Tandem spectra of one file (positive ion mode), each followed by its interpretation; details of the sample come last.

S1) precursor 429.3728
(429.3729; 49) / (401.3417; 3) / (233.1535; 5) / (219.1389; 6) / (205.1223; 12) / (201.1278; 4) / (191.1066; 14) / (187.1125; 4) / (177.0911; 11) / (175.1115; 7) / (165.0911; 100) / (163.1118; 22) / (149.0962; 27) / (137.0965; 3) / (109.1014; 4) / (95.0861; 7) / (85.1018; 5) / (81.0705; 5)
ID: Ion formula C29H49O2+; adduct and structure open. Class: Prenol lipids. Estimated probability 0.98. RT 482 s.
Annotated peaks: 81.0705 C6H9+; 85.1018 C6H13+; 95.0861 C7H11+; 109.1014 C8H13+; 149.0962 C10H13O+; 163.1118 C11H15O+; 165.0911 C10H13O2+; 175.1115 C12H15O+; 177.0911 C11H13O2+; 191.1066 C12H15O2+; 201.1278 C14H17O+; 205.1223 C13H17O2+; 219.1389 C14H19O2+; 233.1535 C15H21O2+; 429.3729 precursor

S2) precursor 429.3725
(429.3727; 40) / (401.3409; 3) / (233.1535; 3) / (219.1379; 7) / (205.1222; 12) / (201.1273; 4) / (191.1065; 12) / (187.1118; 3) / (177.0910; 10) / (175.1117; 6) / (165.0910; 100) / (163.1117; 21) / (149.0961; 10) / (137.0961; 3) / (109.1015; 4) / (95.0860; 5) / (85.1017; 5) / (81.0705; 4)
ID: Ion formula C29H49O2+; adduct and structure open. Class: Prenol lipids. Estimated probability 0.99. RT 523 s.
Annotated peaks: 81.0705 C6H9+; 85.1017 C6H13+; 95.0860 C7H11+; 149.0961 C10H13O+; 163.1117 C11H15O+; 165.0910 C10H13O2+; 175.1117 C12H15O+; 177.0910 C11H13O2+; 191.1065 C12H15O2+; 205.1222 C13H17O2+; 219.1379 C14H19O2+; 429.3727 precursor

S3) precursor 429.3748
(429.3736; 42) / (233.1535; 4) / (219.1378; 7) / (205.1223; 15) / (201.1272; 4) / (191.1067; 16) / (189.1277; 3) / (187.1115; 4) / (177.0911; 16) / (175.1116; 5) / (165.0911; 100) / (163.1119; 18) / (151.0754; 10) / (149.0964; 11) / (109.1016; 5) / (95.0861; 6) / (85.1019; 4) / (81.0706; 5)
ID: Ion formula C29H49O2+; adduct and structure open. Class: Prenol lipids. Estimated probability 0.99. RT 502 s.
Annotated peaks: 81.0706 C6H9+; 85.1019 C6H13+; 95.0861 C7H11+; 109.1016 C8H13+; 149.0964 C10H13O+; 151.0754 C9H11O2+; 163.1119 C11H15O+; 165.0911 C10H13O2+; 175.1116 C12H15O+; 177.0911 C11H13O2+; 191.1067 C12H15O2+; 205.1223 C13H17O2+; 219.1378 C14H19O2+; 233.1535 C15H21O2+; 429.3736 precursor
Structure candidates, most likely first: Cc1c(C)c2c(c(C)c1O)C=CC(C)(CCCC(C)CCCC(C)CCCC(C)C)O2 as [M+H]+ (12%); Tocopherylquinone, CC1=C(C)C(=O)C(CCC(C)(O)CCCC(C)CCCC(C)CCCC(C)C)=C(C)C1=O as [M+H-H2O]+ (9%); Cc1c(C)c2c(c(C)c1O)CCC(C)(CCCC(C)CCCC(C)CCCC(C)(C)O)O2 as [M+H-H2O]+ (4%); 13-hydroxy-alpha-tocopherol, Cc1c(C)c2c(c(C)c1O)CCC(C)(CCCC(C)CCCC(C)CCCC(C)CO)O2 as [M+H-H2O]+ (3%); not listed (72%)

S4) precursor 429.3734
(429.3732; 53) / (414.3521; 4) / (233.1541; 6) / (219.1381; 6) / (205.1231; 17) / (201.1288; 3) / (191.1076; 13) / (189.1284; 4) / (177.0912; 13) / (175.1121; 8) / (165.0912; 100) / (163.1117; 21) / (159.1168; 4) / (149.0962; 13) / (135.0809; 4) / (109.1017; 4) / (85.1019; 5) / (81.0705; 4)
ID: Ion formula C29H49O2+; adduct and structure open. Class: Prenol lipids. Estimated probability 0.99. RT 462 s.
Annotated peaks: 81.0705 C6H9+; 85.1019 C6H13+; 109.1017 C8H13+; 135.0809 C9H11O+; 149.0962 C10H13O+; 163.1117 C11H15O+; 165.0912 C10H13O2+; 175.1121 C12H15O+; 177.0912 C11H13O2+; 191.1076 C12H15O2+; 205.1231 C13H17O2+; 219.1381 C14H19O2+; 233.1541 C15H21O2+; 429.3732 precursor
Structure candidates, most likely first: Cc1c(C)c2c(c(C)c1O)C=CC(C)(CCCC(C)CCCC(C)CCCC(C)C)O2 as [M+H]+ (12%); Tocopherylquinone, CC1=C(C)C(=O)C(CCC(C)(O)CCCC(C)CCCC(C)CCCC(C)C)=C(C)C1=O as [M+H-H2O]+ (9%); Cc1c(C)c2c(c(C)c1O)CCC(C)(CCCC(C)CCCC(C)CCCC(C)(C)O)O2 as [M+H-H2O]+ (4%); 13-hydroxy-alpha-tocopherol, Cc1c(C)c2c(c(C)c1O)CCC(C)(CCCC(C)CCCC(C)CCCC(C)CO)O2 as [M+H-H2O]+ (3%); not listed (72%)

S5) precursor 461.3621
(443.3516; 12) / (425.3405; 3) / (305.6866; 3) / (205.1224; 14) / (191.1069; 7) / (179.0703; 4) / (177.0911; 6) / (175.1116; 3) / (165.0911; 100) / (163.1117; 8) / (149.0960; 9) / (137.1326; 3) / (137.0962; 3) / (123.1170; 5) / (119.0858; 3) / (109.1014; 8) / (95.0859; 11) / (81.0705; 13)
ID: Ion formula C29H49O4+; adduct and structure open. Class: Prenol lipids. Estimated probability 1.00. RT 513 s.
Annotated peaks: 81.0705 C6H9+; 95.0859 C7H11+; 109.1014 C8H13+; 123.1170 C9H15+; 149.0960 C10H13O+; 163.1117 C11H15O+; 165.0911 C10H13O2+; 177.0911 C11H13O2+; 179.0703 C10H11O3+; 191.1069 C12H15O2+; 205.1224 C13H17O2+; 443.3516 C29H47O3+ (loss of H2O)

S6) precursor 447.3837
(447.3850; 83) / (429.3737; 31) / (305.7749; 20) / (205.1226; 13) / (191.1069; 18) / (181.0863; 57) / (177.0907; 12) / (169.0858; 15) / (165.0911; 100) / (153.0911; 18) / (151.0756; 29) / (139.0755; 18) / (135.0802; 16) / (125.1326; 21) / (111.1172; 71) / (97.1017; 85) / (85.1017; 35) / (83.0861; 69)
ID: Tentative composition C29H51O3+. Another ion of the same compound would help confirm this. Estimated probability 0.72. RT 540 s.
Annotated peaks: 83.0861 C6H11+; 85.1017 C6H13+; 97.1017 C7H13+; 111.1172 C8H15+; 125.1326 C9H17+; 135.0802 C9H11O+; 139.0755 C8H11O2+; 151.0756 C9H11O2+; 153.0911 C9H13O2+; 165.0911 C10H13O2+; 169.0858 C9H13O3+; 177.0907 C11H13O2+; 181.0863 C10H13O3+; 191.1069 C12H15O2+; 205.1226 C13H17O2+; 429.3737 C29H49O2+ (loss of H2O); 447.3850 precursor

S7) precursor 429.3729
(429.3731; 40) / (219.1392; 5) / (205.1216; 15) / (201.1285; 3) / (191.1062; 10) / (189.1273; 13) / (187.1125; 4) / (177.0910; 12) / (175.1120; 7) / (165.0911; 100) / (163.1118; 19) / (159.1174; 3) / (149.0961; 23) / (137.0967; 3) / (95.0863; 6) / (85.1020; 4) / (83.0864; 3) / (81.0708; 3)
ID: Ion formula C29H49O2+; adduct and structure open. Class: Prenol lipids. Estimated probability 0.98. RT 467 s.
Annotated peaks: 85.1020 C6H13+; 95.0863 C7H11+; 149.0961 C10H13O+; 163.1118 C11H15O+; 165.0911 C10H13O2+; 175.1120 C12H15O+; 177.0910 C11H13O2+; 187.1125 C13H15O+; 189.1273 C13H17O+; 191.1062 C12H15O2+; 219.1392 C14H19O2+; 429.3731 precursor
Structure candidates for C29H48O2 [M+H]+, most likely first: Cc1c(C)c2c(c(C)c1O)CCC(C)(C=CCC(C)CCCC(C)CCCC(C)C)O2 (26%); not listed (74%)

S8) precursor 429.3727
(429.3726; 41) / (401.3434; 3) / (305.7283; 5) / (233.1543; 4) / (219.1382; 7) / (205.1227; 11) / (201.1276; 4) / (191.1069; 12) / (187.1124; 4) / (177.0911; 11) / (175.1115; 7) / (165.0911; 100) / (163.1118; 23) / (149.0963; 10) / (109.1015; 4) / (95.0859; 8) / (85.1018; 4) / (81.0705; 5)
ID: Ion formula C29H49O2+; adduct and structure open. Class: Prenol lipids. Estimated probability 0.96. RT 548 s.
Annotated peaks: 81.0705 C6H9+; 85.1018 C6H13+; 95.0859 C7H11+; 109.1015 C8H13+; 149.0963 C10H13O+; 163.1118 C11H15O+; 165.0911 C10H13O2+; 175.1115 C12H15O+; 177.0911 C11H13O2+; 187.1124 C13H15O+; 191.1069 C12H15O2+; 201.1276 C14H17O+; 205.1227 C13H17O2+; 219.1382 C14H19O2+; 233.1543 C15H21O2+; 429.3726 precursor

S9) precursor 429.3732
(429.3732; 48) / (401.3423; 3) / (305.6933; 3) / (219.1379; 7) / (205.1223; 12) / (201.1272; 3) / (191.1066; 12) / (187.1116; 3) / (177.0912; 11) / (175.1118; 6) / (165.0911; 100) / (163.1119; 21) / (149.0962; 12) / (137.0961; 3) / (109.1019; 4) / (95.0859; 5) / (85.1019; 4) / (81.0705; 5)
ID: Ion formula C29H49O2+; adduct and structure open. Class: Prenol lipids. Estimated probability 0.99. RT 508 s.
Annotated peaks: 81.0705 C6H9+; 85.1019 C6H13+; 95.0859 C7H11+; 149.0962 C10H13O+; 163.1119 C11H15O+; 165.0911 C10H13O2+; 175.1118 C12H15O+; 177.0912 C11H13O2+; 191.1066 C12H15O2+; 205.1223 C13H17O2+; 219.1379 C14H19O2+; 429.3732 precursor

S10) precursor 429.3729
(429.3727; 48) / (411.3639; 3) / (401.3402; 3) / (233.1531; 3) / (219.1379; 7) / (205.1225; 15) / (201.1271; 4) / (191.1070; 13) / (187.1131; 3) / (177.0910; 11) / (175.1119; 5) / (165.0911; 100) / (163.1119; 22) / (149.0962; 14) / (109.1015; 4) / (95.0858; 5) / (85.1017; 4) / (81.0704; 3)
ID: Ion formula C29H49O2+; adduct and structure open. Class: Prenol lipids. Estimated probability 0.98. RT 477 s.
Annotated peaks: 85.1017 C6H13+; 95.0858 C7H11+; 149.0962 C10H13O+; 163.1119 C11H15O+; 165.0911 C10H13O2+; 175.1119 C12H15O+; 177.0910 C11H13O2+; 191.1070 C12H15O2+; 201.1271 C14H17O+; 205.1225 C13H17O2+; 219.1379 C14H19O2+; 429.3727 precursor

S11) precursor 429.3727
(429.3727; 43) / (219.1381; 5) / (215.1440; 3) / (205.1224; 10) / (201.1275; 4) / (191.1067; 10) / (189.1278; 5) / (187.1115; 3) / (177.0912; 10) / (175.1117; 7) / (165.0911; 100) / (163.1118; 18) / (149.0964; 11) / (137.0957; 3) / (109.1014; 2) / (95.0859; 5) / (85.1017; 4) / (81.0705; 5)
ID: Ion formula C29H49O2+; adduct and structure open. Class: Prenol lipids. Estimated probability 0.98. RT 472 s.
Annotated peaks: 81.0705 C6H9+; 85.1017 C6H13+; 95.0859 C7H11+; 149.0964 C10H13O+; 163.1118 C11H15O+; 165.0911 C10H13O2+; 175.1117 C12H15O+; 177.0912 C11H13O2+; 189.1278 C13H17O+; 191.1067 C12H15O2+; 205.1224 C13H17O2+; 219.1381 C14H19O2+; 429.3727 precursor

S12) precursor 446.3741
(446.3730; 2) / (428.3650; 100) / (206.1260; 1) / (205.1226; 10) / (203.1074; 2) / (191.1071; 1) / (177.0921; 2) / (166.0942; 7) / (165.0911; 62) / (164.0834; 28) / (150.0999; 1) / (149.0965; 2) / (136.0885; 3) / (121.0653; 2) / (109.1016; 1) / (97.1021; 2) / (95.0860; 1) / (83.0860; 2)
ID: Formula only (level 4): C27H47N3O2, [M+H]+. RT 568 s.
Annotated peaks: 164.0834 C10H12O2+•; 165.0911 C10H13O2+; 205.1226 C13H17O2+; 428.3650 C27H46N3O+ (loss of H2O); 446.3730 precursor

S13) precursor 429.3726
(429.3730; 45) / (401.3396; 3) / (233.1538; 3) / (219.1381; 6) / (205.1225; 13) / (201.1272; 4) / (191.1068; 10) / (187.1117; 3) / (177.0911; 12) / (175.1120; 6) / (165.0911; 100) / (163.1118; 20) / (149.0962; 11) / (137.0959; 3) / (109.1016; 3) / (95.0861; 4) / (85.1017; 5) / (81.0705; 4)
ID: Ion formula C29H49O2+; adduct and structure open. Class: Prenol lipids. Estimated probability 0.98. RT 518 s.
Annotated peaks: 85.1017 C6H13+; 95.0861 C7H11+; 149.0962 C10H13O+; 163.1118 C11H15O+; 165.0911 C10H13O2+; 175.1120 C12H15O+; 177.0911 C11H13O2+; 191.1068 C12H15O2+; 201.1272 C14H17O+; 205.1225 C13H17O2+; 219.1381 C14H19O2+; 429.3730 precursor

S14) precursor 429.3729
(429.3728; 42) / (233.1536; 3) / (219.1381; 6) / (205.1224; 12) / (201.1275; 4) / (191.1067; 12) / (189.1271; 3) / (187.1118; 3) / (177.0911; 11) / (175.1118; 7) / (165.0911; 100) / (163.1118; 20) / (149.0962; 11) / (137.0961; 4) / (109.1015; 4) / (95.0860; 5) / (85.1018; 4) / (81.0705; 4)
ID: Ion formula C29H49O2+; adduct and structure open. Class: Prenol lipids. Estimated probability 0.99. RT 533 s.
Annotated peaks: 81.0705 C6H9+; 85.1018 C6H13+; 95.0860 C7H11+; 109.1015 C8H13+; 149.0962 C10H13O+; 163.1118 C11H15O+; 165.0911 C10H13O2+; 175.1118 C12H15O+; 177.0911 C11H13O2+; 191.1067 C12H15O2+; 205.1224 C13H17O2+; 219.1381 C14H19O2+; 429.3728 precursor

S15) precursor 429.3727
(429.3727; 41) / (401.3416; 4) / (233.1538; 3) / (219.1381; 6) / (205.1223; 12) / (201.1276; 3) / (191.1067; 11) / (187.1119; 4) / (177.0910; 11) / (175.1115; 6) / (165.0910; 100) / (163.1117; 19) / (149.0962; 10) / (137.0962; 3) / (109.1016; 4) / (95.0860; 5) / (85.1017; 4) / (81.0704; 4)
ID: Ion formula C29H49O2+; adduct and structure open. Class: Prenol lipids. Estimated probability 0.99. RT 513 s.
Annotated peaks: 85.1017 C6H13+; 95.0860 C7H11+; 109.1016 C8H13+; 149.0962 C10H13O+; 163.1117 C11H15O+; 165.0910 C10H13O2+; 175.1115 C12H15O+; 177.0910 C11H13O2+; 191.1067 C12H15O2+; 205.1223 C13H17O2+; 219.1381 C14H19O2+; 429.3727 precursor

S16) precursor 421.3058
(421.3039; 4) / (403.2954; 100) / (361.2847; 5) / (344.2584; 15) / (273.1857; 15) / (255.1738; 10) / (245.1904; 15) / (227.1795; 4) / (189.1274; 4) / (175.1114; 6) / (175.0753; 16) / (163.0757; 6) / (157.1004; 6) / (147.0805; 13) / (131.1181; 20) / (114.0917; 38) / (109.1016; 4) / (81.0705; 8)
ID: Ion C24H41N2O4+, likely [M+H]+ of C24H40N2O4; structure open. Estimated probability 0.80. RT 438 s.
Annotated peaks: 81.0705 C6H9+; 114.0917 C6H12NO+; 131.1181 C6H15N2O+; 147.0805 C10H11O+; 163.0757 C10H11O2+; 175.0753 C11H11O2+; 175.1114 C12H15O+; 227.1795 C17H23+; 245.1904 C17H25O+; 273.1857 C18H25O2+; 344.2584 C22H34NO2+ (loss of C2H7NO2); 361.2847 C22H37N2O2+ (loss of C2H4O2); 403.2954 C24H39N2O3+ (loss of H2O); 421.3039 precursor

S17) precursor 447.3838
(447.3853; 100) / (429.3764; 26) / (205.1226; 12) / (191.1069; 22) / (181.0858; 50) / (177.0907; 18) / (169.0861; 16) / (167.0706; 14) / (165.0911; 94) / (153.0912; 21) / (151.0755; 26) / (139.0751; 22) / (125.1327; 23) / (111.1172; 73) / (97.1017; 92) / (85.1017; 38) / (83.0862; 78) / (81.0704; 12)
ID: Ion formula C29H51O3+; adduct and structure open. Class: Prenol lipids. Estimated probability 1.00. RT 535 s.
Annotated peaks: 81.0704 C6H9+; 83.0862 C6H11+; 85.1017 C6H13+; 97.1017 C7H13+; 111.1172 C8H15+; 125.1327 C9H17+; 139.0751 C8H11O2+; 151.0755 C9H11O2+; 153.0912 C9H13O2+; 165.0911 C10H13O2+; 167.0706 C9H11O3+; 169.0861 C9H13O3+; 177.0907 C11H13O2+; 181.0858 C10H13O3+; 191.1069 C12H15O2+; 205.1226 C13H17O2+; 447.3853 precursor

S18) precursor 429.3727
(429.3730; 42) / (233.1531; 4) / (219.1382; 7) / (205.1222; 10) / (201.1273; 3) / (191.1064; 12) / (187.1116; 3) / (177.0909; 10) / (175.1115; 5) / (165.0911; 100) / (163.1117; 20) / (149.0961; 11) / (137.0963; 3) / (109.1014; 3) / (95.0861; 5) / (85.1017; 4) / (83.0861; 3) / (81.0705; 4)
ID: Ion formula C29H49O2+; adduct and structure open. Class: Prenol lipids. Estimated probability 0.98. RT 492 s.
Annotated peaks: 81.0705 C6H9+; 85.1017 C6H13+; 95.0861 C7H11+; 149.0961 C10H13O+; 163.1117 C11H15O+; 165.0911 C10H13O2+; 175.1115 C12H15O+; 177.0909 C11H13O2+; 191.1064 C12H15O2+; 205.1222 C13H17O2+; 219.1382 C14H19O2+; 429.3730 precursor

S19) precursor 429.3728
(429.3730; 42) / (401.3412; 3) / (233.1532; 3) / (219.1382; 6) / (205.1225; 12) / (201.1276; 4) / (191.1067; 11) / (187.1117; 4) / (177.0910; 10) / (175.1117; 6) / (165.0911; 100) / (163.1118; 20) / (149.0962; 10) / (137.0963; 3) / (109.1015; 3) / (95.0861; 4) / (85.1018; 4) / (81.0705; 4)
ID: Ion formula C29H49O2+; adduct and structure open. Class: Prenol lipids. Estimated probability 0.99. RT 543 s.
Annotated peaks: 85.1018 C6H13+; 95.0861 C7H11+; 149.0962 C10H13O+; 163.1118 C11H15O+; 165.0911 C10H13O2+; 175.1117 C12H15O+; 177.0910 C11H13O2+; 191.1067 C12H15O2+; 205.1225 C13H17O2+; 219.1382 C14H19O2+; 429.3730 precursor

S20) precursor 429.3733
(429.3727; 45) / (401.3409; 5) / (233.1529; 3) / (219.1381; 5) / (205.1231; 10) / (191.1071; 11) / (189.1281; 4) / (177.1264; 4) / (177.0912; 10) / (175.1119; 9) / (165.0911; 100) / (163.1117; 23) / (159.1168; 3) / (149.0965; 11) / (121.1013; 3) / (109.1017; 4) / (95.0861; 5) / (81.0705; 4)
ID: Ion formula C29H49O2+; adduct and structure open. Class: Prenol lipids. Estimated probability 0.99. RT 457 s.
Annotated peaks: 81.0705 C6H9+; 95.0861 C7H11+; 149.0965 C10H13O+; 163.1117 C11H15O+; 165.0911 C10H13O2+; 175.1119 C12H15O+; 177.0912 C11H13O2+; 191.1071 C12H15O2+; 205.1231 C13H17O2+; 219.1381 C14H19O2+; 401.3409 C27H45O2+ (loss of C2H4); 429.3727 precursor
Structure candidates, most likely first: Cc1c(C)c2c(c(C)c1O)C=CC(C)(CCCC(C)CCCC(C)CCCC(C)C)O2 as [M+H]+ (12%); Tocopherylquinone, CC1=C(C)C(=O)C(CCC(C)(O)CCCC(C)CCCC(C)CCCC(C)C)=C(C)C1=O as [M+H-H2O]+ (9%); Cc1c(C)c2c(c(C)c1O)CCC(C)(CCCC(C)CCCC(C)CCCC(C)(C)O)O2 as [M+H-H2O]+ (4%); 13-hydroxy-alpha-tocopherol, Cc1c(C)c2c(c(C)c1O)CCC(C)(CCCC(C)CCCC(C)CCCC(C)CO)O2 as [M+H-H2O]+ (3%); not listed (72%)

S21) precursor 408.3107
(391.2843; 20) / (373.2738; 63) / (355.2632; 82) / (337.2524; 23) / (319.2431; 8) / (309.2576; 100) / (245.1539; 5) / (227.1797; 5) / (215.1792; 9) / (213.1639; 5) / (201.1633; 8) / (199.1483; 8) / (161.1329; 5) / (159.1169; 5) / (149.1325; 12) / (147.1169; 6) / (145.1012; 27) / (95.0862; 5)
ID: Formula C24H38O4, ion [M+NH4]+. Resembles 12-Ketolithocholic acid (CC(CCC(=O)O)C1CCC2C3CCC4CC(O)CCC4(C)C3CC(=O)C12C) but not peak for peak; possibly an isomer. Belongs to Lipids and lipid-like molecules > Steroids and steroid derivatives. RT 447 s.
Annotated peaks: 95.0862 C7H11+; 145.1012 C11H13+; 147.1169 C11H15+; 149.1325 C11H17+; 159.1169 C12H15+; 161.1329 C12H17+; 199.1483 C15H19+; 201.1633 C15H21+; 213.1639 C16H21+; 215.1792 C16H23+; 309.2576 C23H33+ (loss of CH9NO4); 337.2524 C24H33O+ (loss of H9NO3); 355.2632 C24H35O2+ (loss of 2 H2O + NH3); 373.2738 C24H37O3+ (loss of H2O + NH3); 391.2843 C24H39O4+ (loss of NH3)

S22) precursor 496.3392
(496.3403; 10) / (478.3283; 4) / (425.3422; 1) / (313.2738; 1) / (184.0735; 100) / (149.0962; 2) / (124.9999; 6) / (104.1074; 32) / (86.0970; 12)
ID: Level 3: LPC 16:0 | C24H50NO7P | [M+H]+. RT 460 s.
Annotated peaks: 86.0970 C5H12N+; 104.1074 C5H14NO+; 124.9999 C2H6O4P+; 184.0735 C5H15NO4P+; 478.3283 C24H49NO6P+ (loss of H2O); 496.3403 precursor

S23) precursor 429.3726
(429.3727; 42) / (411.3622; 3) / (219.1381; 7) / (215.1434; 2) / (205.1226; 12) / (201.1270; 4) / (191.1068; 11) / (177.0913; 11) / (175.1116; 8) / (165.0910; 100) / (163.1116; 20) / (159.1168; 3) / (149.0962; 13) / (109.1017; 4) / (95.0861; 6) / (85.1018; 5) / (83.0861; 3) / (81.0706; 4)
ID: Ion formula C29H49O2+; adduct and structure open. Class: Prenol lipids. Estimated probability 0.99. RT 497 s.
Annotated peaks: 85.1018 C6H13+; 95.0861 C7H11+; 149.0962 C10H13O+; 163.1116 C11H15O+; 165.0910 C10H13O2+; 175.1116 C12H15O+; 177.0913 C11H13O2+; 191.1068 C12H15O2+; 205.1226 C13H17O2+; 219.1381 C14H19O2+; 429.3727 precursor

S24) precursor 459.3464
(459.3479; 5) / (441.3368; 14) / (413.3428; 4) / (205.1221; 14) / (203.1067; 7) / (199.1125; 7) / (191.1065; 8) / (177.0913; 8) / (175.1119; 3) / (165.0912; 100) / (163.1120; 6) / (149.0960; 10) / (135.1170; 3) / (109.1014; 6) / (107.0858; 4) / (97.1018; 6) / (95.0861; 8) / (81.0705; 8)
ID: Ion formula C29H47O4+; adduct and structure open. Class: Prenol lipids. Estimated probability 1.00. RT 535 s.
Annotated peaks: 81.0705 C6H9+; 95.0861 C7H11+; 97.1018 C7H13+; 107.0858 C8H11+; 109.1014 C8H13+; 149.0960 C10H13O+; 163.1120 C11H15O+; 165.0912 C10H13O2+; 177.0913 C11H13O2+; 191.1065 C12H15O2+; 199.1125 C14H15O+; 203.1067 C13H15O2+; 205.1221 C13H17O2+; 413.3428 C28H45O2+ (loss of CH2O2); 441.3368 C29H45O3+ (loss of H2O); 459.3479 precursor

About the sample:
Organism: Mus musculus
Instrument: Q Exactive
Preparation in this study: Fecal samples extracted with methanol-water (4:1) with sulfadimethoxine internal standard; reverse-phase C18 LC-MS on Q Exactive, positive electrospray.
Extract: methanol-water (4:1)
Material: feces
Method: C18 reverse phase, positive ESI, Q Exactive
Health: healthy
Title: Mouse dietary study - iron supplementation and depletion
